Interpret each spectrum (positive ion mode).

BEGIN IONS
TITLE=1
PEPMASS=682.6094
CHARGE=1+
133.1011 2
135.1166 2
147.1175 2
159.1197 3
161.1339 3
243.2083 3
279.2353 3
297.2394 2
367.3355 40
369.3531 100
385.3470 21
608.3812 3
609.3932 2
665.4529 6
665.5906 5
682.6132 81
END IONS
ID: [M+NH4]+ of CE 18:2;O, C45H76O3. Confidence 0.91. RT = 589 s.
Annotated peaks: 367.3355 = C27H43+; 369.3531 = C27H45+; 385.3470 = C27H45O+; 665.5906 = C45H77O3+ loss of NH3; 682.6132 = C45H80NO3+ (precursor)

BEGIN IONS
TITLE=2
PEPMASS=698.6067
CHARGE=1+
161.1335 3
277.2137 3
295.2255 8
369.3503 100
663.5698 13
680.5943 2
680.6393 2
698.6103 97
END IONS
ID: Ion C45H80NO4+, likely [M+NH4]+ of C45H76O4; structure open. Class: Steroids and steroid derivatives. Confidence 0.99. RT = 510 s.
Annotated peaks: 295.2255 = C18H31O3+; 369.3503 = C27H45+; 663.5698 = C45H75O3+ loss of H2O + NH3; 698.6103 = C45H80NO4+ (precursor)

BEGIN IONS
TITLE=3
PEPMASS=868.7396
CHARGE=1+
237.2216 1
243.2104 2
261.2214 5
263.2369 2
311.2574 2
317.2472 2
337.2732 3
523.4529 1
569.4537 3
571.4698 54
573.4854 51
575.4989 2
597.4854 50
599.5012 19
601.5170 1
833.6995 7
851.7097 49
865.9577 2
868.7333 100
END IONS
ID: Level 3: TG 52:6 | C55H94O6 | [M+NH4]+. RT = 585 s.
Annotated peaks: 261.2214 = C18H29O+; 311.2574 = C19H35O3+; 337.2732 = C21H37O3+; 569.4537 = C37H61O4+; 571.4698 = C37H63O4+; 573.4854 = C37H65O4+; 597.4854 = C39H65O4+; 599.5012 = C39H67O4+; 833.6995 = C55H93O5+ loss of H2O + NH3; 851.7097 = C55H95O6+ loss of NH3; 868.7333 = C55H98NO6+ (precursor)

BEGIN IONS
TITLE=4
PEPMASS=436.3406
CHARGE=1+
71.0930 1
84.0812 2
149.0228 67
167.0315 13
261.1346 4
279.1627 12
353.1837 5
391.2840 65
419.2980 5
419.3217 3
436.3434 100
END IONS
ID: Ion C26H46NO4+, likely [M+NH4]+ of C26H42O4; structure open. Confidence 0.94. RT = 416 s.
Annotated peaks: 149.0228 = C8H5O3+; 391.2840 = C24H39O4+ loss of C2H7N; 436.3434 = C26H46NO4+ (precursor)

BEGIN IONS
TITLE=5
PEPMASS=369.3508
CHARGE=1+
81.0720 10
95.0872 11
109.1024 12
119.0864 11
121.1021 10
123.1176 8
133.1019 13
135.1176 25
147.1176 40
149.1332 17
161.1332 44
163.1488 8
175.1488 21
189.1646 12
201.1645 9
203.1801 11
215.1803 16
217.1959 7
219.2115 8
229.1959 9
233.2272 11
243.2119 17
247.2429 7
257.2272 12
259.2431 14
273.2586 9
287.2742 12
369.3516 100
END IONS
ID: Ion formula C27H45+; adduct and structure open. Confidence 1.00. RT = 656 s.
Annotated peaks: 119.0864 = C9H11+; 121.1021 = C9H13+; 123.1176 = C9H15+; 133.1019 = C10H13+; 135.1176 = C10H15+; 147.1176 = C11H15+; 149.1332 = C11H17+; 161.1332 = C12H17+; 163.1488 = C12H19+; 175.1488 = C13H19+; 189.1646 = C14H21+; 201.1645 = C15H21+; 203.1801 = C15H23+; 215.1803 = C16H23+; 217.1959 = C16H25+; 219.2115 = C16H27+; 229.1959 = C17H25+; 233.2272 = C17H29+; 243.2119 = C18H27+; 247.2429 = C18H31+; 257.2272 = C19H29+; 259.2431 = C19H31+; 273.2586 = C20H33+ loss of C7H12; 287.2742 = C21H35+ loss of C6H10; 369.3516 = C27H45+ (precursor)

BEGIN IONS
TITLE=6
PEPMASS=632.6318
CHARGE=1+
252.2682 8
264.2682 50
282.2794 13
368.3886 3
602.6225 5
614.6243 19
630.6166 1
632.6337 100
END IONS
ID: Ion formula C42H82NO2+; adduct and structure open. Confidence 1.00. RT = 533 s.
Annotated peaks: 252.2682 = C17H34N+; 264.2682 = C18H34N+; 282.2794 = C18H36NO+; 368.3886 = C24H50NO+; 602.6225 = C41H80NO+ loss of CH2O; 614.6243 = C42H80NO+ loss of H2O; 632.6337 = C42H82NO2+ (precursor)

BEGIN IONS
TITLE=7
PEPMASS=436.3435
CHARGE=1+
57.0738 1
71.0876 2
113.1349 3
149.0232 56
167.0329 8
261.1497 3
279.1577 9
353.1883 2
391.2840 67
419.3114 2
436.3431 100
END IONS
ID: Ion C26H46NO4+, likely [M+NH4]+ of C26H42O4; structure open. Confidence 0.94. RT = 482 s.
Annotated peaks: 149.0232 = C8H5O3+; 279.1577 = C16H23O4+; 391.2840 = C24H39O4+ loss of C2H7N; 436.3431 = C26H46NO4+ (precursor)

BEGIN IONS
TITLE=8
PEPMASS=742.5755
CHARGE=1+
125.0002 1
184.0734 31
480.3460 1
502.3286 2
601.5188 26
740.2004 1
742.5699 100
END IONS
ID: [M+H]+ of PC O-34:3, C42H80NO7P (rule-based lipid annotation). Sum composition; the individual chains are not resolved. RT = 394 s.
Annotated peaks: 184.0734 = C5H15NO4P+; 502.3286 = C26H49NO6P+; 601.5188 = C39H69O4+; 742.5699 = C42H81NO7P+ (precursor)

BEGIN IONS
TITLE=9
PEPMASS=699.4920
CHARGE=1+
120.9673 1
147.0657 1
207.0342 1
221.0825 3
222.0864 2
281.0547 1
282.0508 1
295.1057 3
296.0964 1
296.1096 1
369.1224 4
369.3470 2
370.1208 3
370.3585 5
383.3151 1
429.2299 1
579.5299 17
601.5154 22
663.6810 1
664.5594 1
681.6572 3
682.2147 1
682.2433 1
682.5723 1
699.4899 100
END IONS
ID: [M+Na]+ of PA 34:0, C37H73O8P. Confidence 0.96. RT = 514 s.
Annotated peaks: 579.5299 = C35H72NaO4+; 601.5154 = C37H70NaO4+ loss of H3PO4; 699.4899 = C37H73NaO8P+ (precursor)

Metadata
Organism: Homo sapiens
Clinical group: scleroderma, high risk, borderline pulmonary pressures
Material: plasma
Treatment: rest
Method: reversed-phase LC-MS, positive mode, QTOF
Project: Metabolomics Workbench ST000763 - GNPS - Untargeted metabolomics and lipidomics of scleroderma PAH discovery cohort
